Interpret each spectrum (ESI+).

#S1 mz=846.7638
95.0866:0.21 "C7H11+";97.1022:0.11 "C7H13+";107.0866:0.05 "C8H11+";109.1023:0.17 "C8H13+";111.0816:0.09 "C7H11O+";121.1025:0.24 "C9H13+";123.1181:0.12 "C9H15+";135.1181:0.19 "C10H15+";137.1338:0.07 "C10H17+";149.1340:0.10 "C11H17+";163.1497:0.05 "C12H19+";219.2129:0.15 "C16H27+";237.2238:0.15 "C16H29O+";265.2556:0.09 "C18H33O+";311.2610:0.18 "C19H35O3+";313.2776:0.07 "C19H37O3+";339.2927:0.22 "C21H39O3+";358.9963:0.07;523.4788:0.06 "C33H63O4+";547.4772:0.54 "C35H63O4+";549.4929:0.33 "C35H65O4+";561.4938:0.07 "C36H65O4+";573.4937:0.26 "C37H65O4+";575.5096:1.00 "C37H67O4+";601.5248:0.11 "C39H69O4+";603.5410:0.06 "C39H71O4+";611.2791:0.11;612.2816:0.09
ID: [M+NH4]+ of TG 50:3, C53H96O6 (rule-based lipid annotation). RT 4418 s.

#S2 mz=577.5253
93.0710:0.14 "C7H9+";95.0866:1.00 "C7H11+";97.0660:0.03;97.1023:0.44 "C7H13+";99.0815:0.03;107.0867:0.14 "C8H11+";109.1024:0.66 "C8H13+";111.0818:0.04 "C7H11O+";111.1181:0.16 "C8H15+";121.1025:0.37 "C9H13+";123.1182:0.26 "C9H15+";125.0974:0.03;125.1338:0.03;135.1183:0.35 "C10H15+";137.1339:0.11 "C10H17+";139.1132:0.04 "C9H15O+";149.1342:0.15 "C11H17+";151.1498:0.07 "C11H19+";153.1291:0.03;163.1498:0.06 "C12H19+";165.1656:0.04 "C12H21+";177.1657:0.02;221.2289:0.03;239.2395:0.09 "C16H31O+";247.2448:0.10 "C18H31+";265.2556:0.13 "C18H33O+";294.2822:0.02;577.5246:0.29 "C37H69O4+ precursor"
ID: C37H69O4+; most likely C37H70O5 as [M+H-H2O]+. No structure assigned. Class: Glycerolipids. (p = 0.95). RT 4054 s.

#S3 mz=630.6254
264.2720:0.75 "C18H34N+";264.9413:0.03;282.2960:0.07;366.4138:0.03;377.3626:0.06;378.3040:0.05;408.4564:0.03;600.6835:0.15;612.0507:0.05;612.7192:1.00;613.6865:0.04
ID: Level 3: Cer 18:1;O2/24:1 | C42H81NO3 | [M+H-H2O]+. Double-bond positions are not determined. RT 4157 s.

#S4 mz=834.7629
95.0866:0.28 "C7H11+";97.1024:0.12 "C7H13+";109.1024:0.17 "C8H13+";111.0816:0.09 "C7H11O+";111.1181:0.08 "C8H15+";121.1025:0.21 "C9H13+";123.1181:0.16 "C9H15+";135.1183:0.21 "C10H15+";137.1339:0.10 "C10H17+";149.1340:0.09 "C11H17+";219.2131:0.13 "C16H27+";237.2238:0.15 "C16H29O+";239.2392:0.08 "C16H31O+";265.2555:0.11 "C18H33O+";299.2614:0.12 "C18H35O3+";311.2617:0.09 "C19H35O3+";313.2769:0.13 "C19H37O3+";339.2934:0.09 "C21H39O3+";535.4780:0.53 "C34H63O4+";537.4930:0.11 "C34H65O4+";547.4775:0.12 "C35H63O4+";549.4937:0.39 "C35H65O4+";561.4939:0.34 "C36H65O4+";563.5093:1.00 "C36H67O4+";575.5099:0.38 "C37H67O4+";577.5247:0.15 "C37H69O4+";589.5245:0.09 "C38H69O4+";834.7689:0.12 "C52H100NO6+ precursor"
ID: [M+NH4]+ of TG 49:2, C52H96O6 (rule-based lipid annotation). RT 4429 s.

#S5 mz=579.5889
95.0867:0.03;109.1025:0.02;142.1606:1.00 "C9H20N+";172.1716:0.28 "C10H22NO+";184.1717:0.45 "C11H22NO+";282.2825:0.05 "C18H36NO+";295.3137:0.03;296.2983:0.18 "C19H38NO+";309.3298:0.03;310.3142:0.18 "C20H40NO+";313.3249:0.60 "C19H41N2O+";324.3299:0.04;327.3406:0.02;396.4246:0.05 "C26H54NO+";450.4355:0.34 "C29H56NO2+"
ID: C37H75N2O2+; most likely C37H74N2O2 as [M+H]+. No structure assigned. Class: Fatty Acyls. (p = 0.95). RT 3999 s.

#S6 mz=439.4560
95.0866:0.72 "C7H11+";97.0659:0.26 "C6H9O+";97.1023:0.76 "C7H13+";101.0609:0.26 "C5H9O2+";103.0765:0.89 "C5H11O2+";107.0867:0.30 "C8H11+";109.1023:0.58 "C8H13+";111.0817:0.33 "C7H11O+";111.1182:0.29 "C8H15+";117.0922:0.43 "C6H13O2+";121.1025:0.50 "C9H13+";123.1180:0.31 "C9H15+";125.0974:0.49 "C8H13O+";131.1081:0.23 "C7H15O2+";135.1182:0.56 "C10H15+";139.1132:0.49 "C9H15O+";149.1340:0.52 "C11H17+";153.1290:0.44 "C10H17O+";159.1399:0.23 "C9H19O2+";163.1498:0.38 "C12H19+";167.1449:0.25 "C11H19O+";177.1655:0.25 "C13H21+";191.1812:0.22 "C14H23+";201.1872:0.24 "C12H25O2+";215.2026:0.23 "C13H27O2+";327.0813:0.40;383.1448:0.62;439.4546:1.00 "C29H59O2+ precursor"
ID: C29H59O2+; most likely C29H58O2 as [M+H]+. No structure assigned. Class: Fatty Acyls. (p = 0.95). RT 4204 s.
Structure candidates for C29H58O2 [M+H]+, most likely first: Methyl octacosanoate, CCCCCCCCCCCCCCCCCCCCCCCCCCCC(=O)OC (0.24); ethyl heptacosanoate, CCCCCCCCCCCCCCCCCCCCCCCCCCC(=O)OCC (0.04); pentyl tetracosanoate, CCCCCCCCCCCCCCCCCCCCCCCC(=O)OCCCCC (0.04); none of these (0.68)

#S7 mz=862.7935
93.0709:0.18 "C7H9+";95.0866:1.00 "C7H11+";97.1023:0.51 "C7H13+";107.0869:0.10 "C8H11+";109.1024:0.70 "C8H13+";111.0816:0.14 "C7H11O+";111.1182:0.19 "C8H15+";121.1025:0.47 "C9H13+";123.1182:0.37 "C9H15+";135.1182:0.49 "C10H15+";137.1339:0.23 "C10H17+";139.1134:0.09 "C9H15O+";149.1340:0.23 "C11H17+";151.1497:0.10 "C11H19+";163.1497:0.08 "C12H19+";239.2389:0.07 "C16H31O+";247.2440:0.15 "C18H31+";251.2396:0.07 "C17H31O+";265.2554:0.27 "C18H33O+";313.2788:0.07 "C19H37O3+";327.2931:0.08 "C20H39O3+";339.2930:0.12 "C21H39O3+";563.5095:0.76 "C36H67O4+";575.5129:0.12 "C37H67O4+";577.5244:0.28 "C37H69O4+";589.5253:0.25 "C38H69O4+";591.5402:0.24 "C38H71O4+";603.5399:0.16 "C39H71O4+"
ID: Lipid: TG 51:2 (C54H100O6, [M+NH4]+). RT 4463 s.

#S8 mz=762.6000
184.0753:1.00 "C5H15NO4P+";185.0788:0.22;186.0795:0.08;315.3116:0.04;316.3148:0.04
ID: C42H85NO8P+; most likely C42H84NO8P as [M+H]+. No structure assigned. Class: Glycerophospholipids. (p = 1.00). RT 3862 s.

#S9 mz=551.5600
113.1337:0.02;142.1605:0.24 "C9H20N+";154.1607:0.03;172.1714:0.06 "C10H22NO+";184.1714:0.10 "C11H22NO+";268.2664:0.03;282.2821:0.05 "C18H36NO+";285.2925:0.03;295.3142:0.03;296.2978:0.04 "C19H38NO+";299.3091:0.05 "C18H39N2O+";310.3139:0.03;313.3246:0.48 "C19H41N2O+";327.3403:0.03;422.4037:1.00 "C27H52NO2+";495.2713:0.08;551.5620:0.07 "C35H71N2O2+ precursor"
ID: C35H71N2O2+; most likely C35H70N2O2 as [M+H]+. No structure assigned. Class: Fatty Acyls. (p = 0.97). RT 3880 s.

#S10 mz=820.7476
95.0867:0.16 "C7H11+";97.1024:0.10 "C7H13+";109.1024:0.14 "C8H13+";111.0817:0.07 "C7H11O+";111.1182:0.05 "C8H15+";121.1026:0.16 "C9H13+";123.1182:0.10 "C9H15+";135.1183:0.14 "C10H15+";137.1339:0.07 "C10H17+";149.1341:0.07 "C11H17+";211.2082:0.05 "C14H27O+";219.2132:0.11 "C16H27+";237.2241:0.14 "C16H29O+";239.2401:0.05 "C16H31O+";265.2557:0.07 "C18H33O+";285.2459:0.07 "C17H33O3+";311.2619:0.08 "C19H35O3+";313.2774:0.11 "C19H37O3+";339.2930:0.07 "C21H39O3+";521.4619:0.41 "C33H61O4+";523.4776:0.09 "C33H63O4+";535.4780:0.10 "C34H63O4+";547.4783:0.34 "C35H63O4+";549.4940:1.00 "C35H65O4+";561.4938:0.09 "C36H65O4+";563.5087:0.06 "C36H67O4+";575.5101:0.29 "C37H67O4+";577.5255:0.09 "C37H69O4+"
ID: triacylglycerol; TG 48:2; C51H94O6; [M+NH4]+. RT 4407 s.

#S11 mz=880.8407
95.0866:0.13 "C7H11+";97.1024:0.06 "C7H13+";109.1024:0.09 "C8H13+";111.1181:0.04 "C8H15+";123.1183:0.05 "C9H15+";125.1331:0.02;137.1341:0.04 "C10H17+";239.2393:0.08 "C16H31O+";267.2715:0.09 "C18H35O+";341.3083:0.03;495.4439:0.03;523.4746:0.03;551.5079:0.06 "C35H67O4+";579.5409:1.00 "C37H71O4+";607.5725:0.61 "C39H75O4+";621.5894:0.03;635.6027:0.05 "C41H79O4+"
ID: Level 3: TG 52:0 | C55H106O6 | [M+NH4]+. Sum composition; the individual chains are not resolved. RT 4541 s.

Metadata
Source: Mus musculus
Mass spectrometer: LTQ Orbitrap Velos
Preparation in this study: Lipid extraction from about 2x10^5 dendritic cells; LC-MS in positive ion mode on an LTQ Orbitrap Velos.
Run details: material: dendritic cells; method: lipidomics, positive mode, LTQ Orbitrap Velos; treatment: mock inoculum; time: 8 h
Dataset: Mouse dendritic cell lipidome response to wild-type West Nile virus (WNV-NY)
